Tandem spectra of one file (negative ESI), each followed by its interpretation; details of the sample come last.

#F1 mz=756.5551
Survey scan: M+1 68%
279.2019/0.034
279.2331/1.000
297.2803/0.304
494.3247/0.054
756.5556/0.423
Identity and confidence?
The ion is C42H79NO8P-. Confidence 1.00. It comes off at 18.0 min. Collision energy 21.5.
Annotated peaks: 279.2331: C18H31O2-; 297.2803: C19H37O2-; 494.3247: C24H49NO7P-; 756.5556: precursor

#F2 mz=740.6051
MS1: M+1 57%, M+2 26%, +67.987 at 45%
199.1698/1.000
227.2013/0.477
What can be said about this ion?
Tentative composition C43H82NO8-. Confidence 0.74. It comes off at 18.8 min. Collision energy 21.5.
Annotated peaks: 199.1698: C12H23O2-; 227.2013: C14H27O2-

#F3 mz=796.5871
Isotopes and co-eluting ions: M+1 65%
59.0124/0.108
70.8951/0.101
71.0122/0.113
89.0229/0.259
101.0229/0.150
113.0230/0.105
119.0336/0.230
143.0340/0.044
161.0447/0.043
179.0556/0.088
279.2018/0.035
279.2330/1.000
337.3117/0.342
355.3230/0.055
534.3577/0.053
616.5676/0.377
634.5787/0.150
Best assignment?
[M-H]- of PE 18:2_22:1, C45H84NO8P (rule-based lipid annotation). It comes off at 19.1 min. Collision energy 21.5.
Annotated peaks: 161.0447: C6H9O5-; 279.2330: C18H31O2-; 337.3117: C22H41O2-; 534.3577: C27H53NO7P-; 616.5676: C40H74NO3-; 634.5787: C40H76NO4-

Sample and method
Organism or sample type: Solanum lycopersicum
MS platform: Thermo Q Exactive Plus Orbitrap
Preparation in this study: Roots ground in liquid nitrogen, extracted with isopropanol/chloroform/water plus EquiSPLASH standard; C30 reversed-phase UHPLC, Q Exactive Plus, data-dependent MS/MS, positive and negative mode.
This injection: material: roots; strain: Moneymaker; method: C30 reversed phase, negative mode; treatment: control (no waterlogging); extract: isopropanol/chloroform/methanol lipid extraction
Project: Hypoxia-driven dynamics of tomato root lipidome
